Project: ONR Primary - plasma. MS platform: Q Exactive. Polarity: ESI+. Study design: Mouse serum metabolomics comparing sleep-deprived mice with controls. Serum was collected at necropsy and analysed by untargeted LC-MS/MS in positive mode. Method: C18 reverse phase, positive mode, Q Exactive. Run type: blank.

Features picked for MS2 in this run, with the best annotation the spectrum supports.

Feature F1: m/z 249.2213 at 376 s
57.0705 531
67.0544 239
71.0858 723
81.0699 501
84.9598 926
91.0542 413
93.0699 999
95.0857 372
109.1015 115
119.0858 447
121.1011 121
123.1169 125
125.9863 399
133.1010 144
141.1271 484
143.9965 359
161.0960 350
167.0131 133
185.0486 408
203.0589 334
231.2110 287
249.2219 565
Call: The ion is C17H29O+. (p = 0.99).
Annotated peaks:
  57.0705: C4H9+
  67.0544: C5H7+
  71.0858: C5H11+
  81.0699: C6H9+
  91.0542: C7H7+
  93.0699: C7H9+
  95.0857: C7H11+
  109.1015: C8H13+
  119.0858: C9H11+
  121.1011: C9H13+
  123.1169: C9H15+
  133.1010: C10H13+
  141.1271: C9H17O+
  231.2110: C17H27+ loss of H2O
  249.2219: C17H29O+ precursor

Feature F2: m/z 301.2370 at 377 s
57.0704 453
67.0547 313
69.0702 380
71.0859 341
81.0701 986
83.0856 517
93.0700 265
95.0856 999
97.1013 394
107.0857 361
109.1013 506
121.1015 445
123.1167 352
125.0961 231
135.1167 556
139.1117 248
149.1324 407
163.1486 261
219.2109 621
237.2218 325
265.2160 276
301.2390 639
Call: Ion C17H33O4+, likely [M+H]+ of C17H32O4; structure open. Likely class: Fatty Acyls. (p = 0.99).
Annotated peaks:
  57.0704: C4H9+
  67.0547: C5H7+
  69.0702: C5H9+
  71.0859: C5H11+
  81.0701: C6H9+
  83.0856: C6H11+
  93.0700: C7H9+
  95.0856: C7H11+
  97.1013: C7H13+
  107.0857: C8H11+
  109.1013: C8H13+
  121.1015: C9H13+
  123.1167: C9H15+
  125.0961: C8H13O+
  135.1167: C10H15+
  139.1117: C9H15O+
  149.1324: C11H17+
  163.1486: C12H19+
  219.2109: C16H27+ loss of CH6O4
  237.2218: C16H29O+ loss of CH2O2 + H2O
  265.2160: C17H29O2+ loss of 2 H2O
  301.2390: C17H33O4+ precursor
Structure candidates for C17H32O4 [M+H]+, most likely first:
  Heptadecanedioic acid, O=C(O)CCCCCCCCCCCCCCCC(=O)O: 0.46
  other: 0.54

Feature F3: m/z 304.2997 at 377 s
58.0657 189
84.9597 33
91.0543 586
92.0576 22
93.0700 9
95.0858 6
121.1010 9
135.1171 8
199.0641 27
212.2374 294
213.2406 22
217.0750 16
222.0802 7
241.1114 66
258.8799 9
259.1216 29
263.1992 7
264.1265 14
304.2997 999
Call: [M]+ of C21H38N: Benzododecinium, CCCCCCCCCCCC[N+](C)(C)Cc1ccccc1, or an isomer much like it. Likely class: Benzene and substituted derivatives. (p = 0.95).
Annotated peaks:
  58.0657: C3H8N+
  91.0543: C7H7+
  212.2374: C14H30N+ loss of C7H8
  304.2997: C21H38N+ precursor
Structure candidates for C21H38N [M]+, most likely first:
  Benzododecinium, CCCCCCCCCCCC[N+](C)(C)Cc1ccccc1: 0.95
  other: 0.05

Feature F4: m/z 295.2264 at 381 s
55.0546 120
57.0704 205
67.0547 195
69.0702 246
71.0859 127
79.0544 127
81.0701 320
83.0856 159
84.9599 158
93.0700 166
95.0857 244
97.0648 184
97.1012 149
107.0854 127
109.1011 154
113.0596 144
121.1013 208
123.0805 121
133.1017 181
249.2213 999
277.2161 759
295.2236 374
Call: Ion C18H31O3+, likely [M+H]+ of C18H30O3; structure open. (p = 0.85).
Annotated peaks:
  55.0546: C4H7+
  57.0704: C4H9+
  67.0547: C5H7+
  69.0702: C5H9+
  71.0859: C5H11+
  79.0544: C6H7+
  81.0701: C6H9+
  83.0856: C6H11+
  93.0700: C7H9+
  95.0857: C7H11+
  97.0648: C6H9O+
  97.1012: C7H13+
  107.0854: C8H11+
  109.1011: C8H13+
  113.0596: C6H9O2+
  121.1013: C9H13+
  123.0805: C8H11O+
  133.1017: C10H13+
  249.2213: C17H29O+ loss of CH2O2
  277.2161: C18H29O2+ loss of H2O
  295.2236: C18H31O3+ precursor

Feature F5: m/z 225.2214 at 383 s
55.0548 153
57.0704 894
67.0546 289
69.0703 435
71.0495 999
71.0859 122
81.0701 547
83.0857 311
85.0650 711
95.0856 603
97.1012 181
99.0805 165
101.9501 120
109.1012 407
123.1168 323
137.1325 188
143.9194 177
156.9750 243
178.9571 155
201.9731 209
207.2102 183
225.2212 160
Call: The ion is C15H29O+. (p = 1.00).
Annotated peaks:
  55.0548: C4H7+
  57.0704: C4H9+
  67.0546: C5H7+
  69.0703: C5H9+
  71.0495: C4H7O+
  71.0859: C5H11+
  81.0701: C6H9+
  83.0857: C6H11+
  85.0650: C5H9O+
  95.0856: C7H11+
  97.1012: C7H13+
  99.0805: C6H11O+
  109.1012: C8H13+
  123.1168: C9H15+
  137.1325: C10H17+ loss of C5H12O
  207.2102: C15H27+ loss of H2O
  225.2212: C15H29O+ precursor

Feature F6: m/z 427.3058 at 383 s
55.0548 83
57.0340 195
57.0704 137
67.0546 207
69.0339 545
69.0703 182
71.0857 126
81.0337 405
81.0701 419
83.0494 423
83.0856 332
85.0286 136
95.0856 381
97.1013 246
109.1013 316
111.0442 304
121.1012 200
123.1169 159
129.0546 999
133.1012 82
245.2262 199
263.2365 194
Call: The ion is C24H43O6+. Likely class: Fatty Acyls. (p = 0.96).
Annotated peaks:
  55.0548: C4H7+
  57.0340: C3H5O+
  57.0704: C4H9+
  67.0546: C5H7+
  69.0339: C4H5O+
  69.0703: C5H9+
  71.0857: C5H11+
  81.0337: C5H5O+
  81.0701: C6H9+
  83.0494: C5H7O+
  83.0856: C6H11+
  85.0286: C4H5O2+
  95.0856: C7H11+
  97.1013: C7H13+
  109.1013: C8H13+
  111.0442: C6H7O2+
  121.1012: C9H13+
  123.1169: C9H15+
  129.0546: C6H9O3+
  133.1012: C10H13+
  245.2262: C18H29+
  263.2365: C18H31O+
Structure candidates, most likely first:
  CCCCCC=CCC=CCCCCCCCC(=O)OC(CO)C1OCC(O)C1O as [M+H]+: 0.09
  CCCCCCC(O)CC=CCCCCCCCC(=O)OC(CO)C1OCC(O)C1O as [M+H-H2O]+: 0.04
  other: 0.87

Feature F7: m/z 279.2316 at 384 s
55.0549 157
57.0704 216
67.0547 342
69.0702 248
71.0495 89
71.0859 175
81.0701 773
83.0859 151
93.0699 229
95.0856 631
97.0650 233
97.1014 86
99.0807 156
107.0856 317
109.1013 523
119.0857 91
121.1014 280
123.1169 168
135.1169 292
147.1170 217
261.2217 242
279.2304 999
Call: The ion is C18H31O2+. Likely class: Fatty Acyls. (p = 1.00).
Annotated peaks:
  55.0549: C4H7+
  57.0704: C4H9+
  67.0547: C5H7+
  69.0702: C5H9+
  71.0495: C4H7O+
  71.0859: C5H11+
  81.0701: C6H9+
  83.0859: C6H11+
  93.0699: C7H9+
  95.0856: C7H11+
  97.0650: C6H9O+
  97.1014: C7H13+
  99.0807: C6H11O+
  107.0856: C8H11+
  109.1013: C8H13+
  119.0857: C9H11+
  121.1014: C9H13+
  123.1169: C9H15+
  135.1169: C10H15+
  147.1170: C11H15+
  261.2217: C18H29O+ loss of H2O
  279.2304: C18H31O2+ precursor

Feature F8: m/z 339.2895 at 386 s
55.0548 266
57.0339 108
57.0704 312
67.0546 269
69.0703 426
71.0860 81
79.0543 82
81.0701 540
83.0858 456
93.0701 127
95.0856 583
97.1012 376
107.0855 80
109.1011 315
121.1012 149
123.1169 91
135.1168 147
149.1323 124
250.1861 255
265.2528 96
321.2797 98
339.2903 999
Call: Ion C21H39O3+, likely [M+H-H2O]+ of C21H40O4; structure open. Likely class: Glycerolipids. (p = 0.96).
Annotated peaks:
  55.0548: C4H7+
  57.0339: C3H5O+
  57.0704: C4H9+
  67.0546: C5H7+
  69.0703: C5H9+
  71.0860: C5H11+
  79.0543: C6H7+
  81.0701: C6H9+
  83.0858: C6H11+
  93.0701: C7H9+
  95.0856: C7H11+
  97.1012: C7H13+
  107.0855: C8H11+
  109.1011: C8H13+
  121.1012: C9H13+
  123.1169: C9H15+
  135.1168: C10H15+
  149.1323: C11H17+
  265.2528: C18H33O+ loss of C3H6O2
  321.2797: C21H37O2+ loss of H2O
  339.2903: C21H39O3+ precursor

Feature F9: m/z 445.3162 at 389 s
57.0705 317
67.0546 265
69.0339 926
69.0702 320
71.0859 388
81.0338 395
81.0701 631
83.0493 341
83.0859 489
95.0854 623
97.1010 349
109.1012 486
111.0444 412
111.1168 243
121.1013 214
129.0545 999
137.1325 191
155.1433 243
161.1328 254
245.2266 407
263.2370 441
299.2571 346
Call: The ion is C24H45O7+. (p = 0.91).
Annotated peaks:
  57.0705: C4H9+
  67.0546: C5H7+
  69.0339: C4H5O+
  69.0702: C5H9+
  71.0859: C5H11+
  81.0338: C5H5O+
  81.0701: C6H9+
  83.0493: C5H7O+
  83.0859: C6H11+
  95.0854: C7H11+
  97.1010: C7H13+
  109.1012: C8H13+
  111.0444: C6H7O2+
  111.1168: C8H15+
  121.1013: C9H13+
  129.0545: C6H9O3+
  137.1325: C10H17+
  155.1433: C10H19O+
  161.1328: C12H17+
  263.2370: C18H31O+
  299.2571: C18H35O3+

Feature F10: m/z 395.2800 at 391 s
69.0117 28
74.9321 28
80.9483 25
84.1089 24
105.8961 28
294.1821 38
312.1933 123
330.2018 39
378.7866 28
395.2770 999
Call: Unknown.

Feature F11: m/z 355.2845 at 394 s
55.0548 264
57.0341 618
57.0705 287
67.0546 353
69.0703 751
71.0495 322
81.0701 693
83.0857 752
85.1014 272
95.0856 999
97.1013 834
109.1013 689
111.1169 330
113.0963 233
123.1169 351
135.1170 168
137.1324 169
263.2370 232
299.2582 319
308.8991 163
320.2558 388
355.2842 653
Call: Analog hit: MG 16:1 | [M+H-H2O]+ | delta +44.0262 | +C2H4O. That gives C21H39O4+. The link is tentative.
Annotated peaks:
  55.0548: C4H7+
  57.0341: C3H5O+
  57.0705: C4H9+
  67.0546: C5H7+
  69.0703: C5H9+
  71.0495: C4H7O+
  81.0701: C6H9+
  83.0857: C6H11+
  85.1014: C6H13+
  95.0856: C7H11+
  97.1013: C7H13+
  109.1013: C8H13+
  111.1169: C8H15+
  113.0963: C7H13O+
  123.1169: C9H15+
  135.1170: C10H15+
  137.1324: C10H17+
  263.2370: C18H31O+ loss of C3H8O3
  355.2842: C21H39O4+ precursor

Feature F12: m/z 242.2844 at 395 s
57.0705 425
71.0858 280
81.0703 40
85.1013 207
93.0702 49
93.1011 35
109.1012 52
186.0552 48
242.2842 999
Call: The ion is C16H36N+. Likely class: Organonitrogen compounds. (p = 1.00).
Annotated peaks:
  57.0705: C4H9+
  71.0858: C5H11+
  85.1013: C6H13+
  242.2842: C16H36N+ precursor

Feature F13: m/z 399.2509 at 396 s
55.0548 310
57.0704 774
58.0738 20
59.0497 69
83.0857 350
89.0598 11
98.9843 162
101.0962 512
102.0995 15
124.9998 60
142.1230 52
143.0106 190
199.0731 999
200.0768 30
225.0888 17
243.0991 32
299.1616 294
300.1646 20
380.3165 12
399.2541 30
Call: C18H39O7P, seen as [M+H]+; assigned to Tri(butoxyethyl)phosphate, CCCCOCCOP(=O)(OCCOCCCC)OCCOCCCC. Likely class: Organic phosphoric acids and derivatives. (p = 0.97).
Annotated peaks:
  55.0548: C4H7+
  57.0704: C4H9+ (*CCCC)
  59.0497: C3H7O+
  83.0857: C6H11+
  98.9843: H4O4P+
  101.0962: C6H13O+ (*CCOCCCC)
  124.9998: C2H6O4P+
  143.0106: C2H8O5P+
  199.0731: C6H16O5P+
  299.1616: C12H28O6P+ (*OP(=O)(OCCOCCCC)OCCOCCCC)
  399.2541: C18H40O7P+ precursor
Structure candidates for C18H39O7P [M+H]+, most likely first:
  Tri(butoxyethyl)phosphate, CCCCOCCOP(=O)(OCCOCCCC)OCCOCCCC: 0.97
  other: 0.03

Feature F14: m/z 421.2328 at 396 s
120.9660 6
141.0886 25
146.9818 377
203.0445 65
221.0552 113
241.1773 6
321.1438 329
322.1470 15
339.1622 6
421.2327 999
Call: Ion C18H39NaO7P+, likely [M+Na]+ of C18H39O7P; structure open. Likely class: Organic phosphoric acids and derivatives. (p = 1.00).
Annotated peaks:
  141.0886: C6H14NaO2+
  146.9818: C2H5NaO4P+
  203.0445: C6H13NaO4P+
  221.0552: C6H15NaO5P+
  321.1438: C12H27NaO6P+
  421.2327: C18H39NaO7P+ precursor
Structure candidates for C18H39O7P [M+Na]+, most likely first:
  Tri(butoxyethyl)phosphate, CCCCOCCOP(=O)(OCCOCCCC)OCCOCCCC: 0.17
  other: 0.83

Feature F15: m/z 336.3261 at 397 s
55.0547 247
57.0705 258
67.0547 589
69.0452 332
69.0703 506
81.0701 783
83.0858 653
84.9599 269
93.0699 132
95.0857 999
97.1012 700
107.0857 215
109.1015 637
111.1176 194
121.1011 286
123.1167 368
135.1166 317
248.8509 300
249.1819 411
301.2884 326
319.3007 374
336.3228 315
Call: The ion is C22H42NO+. (p = 0.99).
Annotated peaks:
  55.0547: C4H7+
  57.0705: C4H9+
  67.0547: C5H7+
  69.0703: C5H9+
  81.0701: C6H9+
  83.0858: C6H11+
  93.0699: C7H9+
  95.0857: C7H11+
  97.1012: C7H13+
  107.0857: C8H11+
  109.1015: C8H13+
  111.1176: C8H15+
  121.1011: C9H13+
  123.1167: C9H15+
  135.1166: C10H15+
  301.2884: C22H37+ loss of H2O + NH3
  319.3007: C22H39O+ loss of NH3
  336.3228: C22H42NO+ precursor

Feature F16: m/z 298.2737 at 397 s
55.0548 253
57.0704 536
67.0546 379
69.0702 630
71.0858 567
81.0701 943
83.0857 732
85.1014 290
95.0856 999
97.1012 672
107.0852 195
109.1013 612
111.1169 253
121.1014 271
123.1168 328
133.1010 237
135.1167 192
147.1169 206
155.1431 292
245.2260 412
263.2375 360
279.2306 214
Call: The ion is C18H36NO2+. (p = 1.00).
Annotated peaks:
  55.0548: C4H7+
  57.0704: C4H9+
  67.0546: C5H7+
  69.0702: C5H9+
  71.0858: C5H11+
  81.0701: C6H9+
  83.0857: C6H11+
  85.1014: C6H13+
  95.0856: C7H11+
  97.1012: C7H13+
  107.0852: C8H11+
  109.1013: C8H13+
  111.1169: C8H15+
  121.1014: C9H13+
  123.1168: C9H15+
  133.1010: C10H13+
  135.1167: C10H15+
  147.1169: C11H15+
  155.1431: C10H19O+
  245.2260: C18H29+ loss of 2 H2O + NH3
  263.2375: C18H31O+ loss of H2O + NH3

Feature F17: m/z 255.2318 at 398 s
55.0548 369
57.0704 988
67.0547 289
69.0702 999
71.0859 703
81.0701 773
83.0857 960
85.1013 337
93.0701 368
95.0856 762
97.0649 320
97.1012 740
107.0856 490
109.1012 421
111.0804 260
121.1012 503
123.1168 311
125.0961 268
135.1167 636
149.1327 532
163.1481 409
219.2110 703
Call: The ion is C16H31O2+. Likely class: Fatty Acyls. (p = 1.00).
Annotated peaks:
  55.0548: C4H7+
  57.0704: C4H9+
  67.0547: C5H7+
  69.0702: C5H9+
  71.0859: C5H11+
  81.0701: C6H9+
  83.0857: C6H11+
  85.1013: C6H13+
  93.0701: C7H9+
  95.0856: C7H11+
  97.0649: C6H9O+
  97.1012: C7H13+
  107.0856: C8H11+
  109.1012: C8H13+
  111.0804: C7H11O+
  121.1012: C9H13+
  123.1168: C9H15+
  125.0961: C8H13O+
  135.1167: C10H15+
  219.2110: C16H27+ loss of 2 H2O

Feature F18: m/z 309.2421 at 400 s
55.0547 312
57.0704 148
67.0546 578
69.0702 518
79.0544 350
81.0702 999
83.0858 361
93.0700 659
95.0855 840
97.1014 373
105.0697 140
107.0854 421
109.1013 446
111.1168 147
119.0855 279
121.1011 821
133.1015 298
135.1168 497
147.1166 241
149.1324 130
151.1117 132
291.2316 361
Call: The ion is C19H33O3+. (p = 1.00).
Annotated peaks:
  55.0547: C4H7+
  57.0704: C4H9+
  67.0546: C5H7+
  69.0702: C5H9+
  79.0544: C6H7+
  81.0702: C6H9+
  83.0858: C6H11+
  93.0700: C7H9+
  95.0855: C7H11+
  97.1014: C7H13+
  105.0697: C8H9+
  107.0854: C8H11+
  109.1013: C8H13+
  111.1168: C8H15+
  119.0855: C9H11+
  121.1011: C9H13+
  133.1015: C10H13+
  135.1168: C10H15+
  147.1166: C11H15+
  149.1324: C11H17+
  151.1117: C10H15O+
  291.2316: C19H31O2+ loss of H2O

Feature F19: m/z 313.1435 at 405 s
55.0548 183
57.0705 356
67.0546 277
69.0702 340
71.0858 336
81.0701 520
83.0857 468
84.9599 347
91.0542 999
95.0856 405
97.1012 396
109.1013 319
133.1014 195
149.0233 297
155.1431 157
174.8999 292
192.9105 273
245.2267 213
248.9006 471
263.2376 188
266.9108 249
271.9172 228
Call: The ion is C19H21O4+. (p = 0.91).
Annotated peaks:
  55.0548: C4H7+
  57.0705: C4H9+
  67.0546: C5H7+
  69.0702: C5H9+
  71.0858: C5H11+
  81.0701: C6H9+
  83.0857: C6H11+
  91.0542: C7H7+
  95.0856: C7H11+
  97.1012: C7H13+
  109.1013: C8H13+
  133.1014: C10H13+
  149.0233: C8H5O3+

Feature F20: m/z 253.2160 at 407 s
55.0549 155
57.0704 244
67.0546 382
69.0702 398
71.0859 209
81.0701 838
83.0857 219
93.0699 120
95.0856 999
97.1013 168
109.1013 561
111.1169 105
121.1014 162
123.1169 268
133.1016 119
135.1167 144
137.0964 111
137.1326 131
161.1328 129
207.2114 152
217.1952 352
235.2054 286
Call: The ion is C16H29O2+. Likely class: Fatty Acyls. (p = 1.00).
Annotated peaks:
  55.0549: C4H7+
  57.0704: C4H9+
  67.0546: C5H7+
  69.0702: C5H9+
  71.0859: C5H11+
  81.0701: C6H9+
  83.0857: C6H11+
  93.0699: C7H9+
  95.0856: C7H11+
  97.1013: C7H13+
  109.1013: C8H13+
  111.1169: C8H15+
  121.1014: C9H13+
  123.1169: C9H15+
  133.1016: C10H13+
  135.1167: C10H15+
  137.0964: C9H13O+
  137.1326: C10H17+
  207.2114: C15H27+ loss of CH2O2
  217.1952: C16H25+ loss of 2 H2O
  235.2054: C16H27O+ loss of H2O
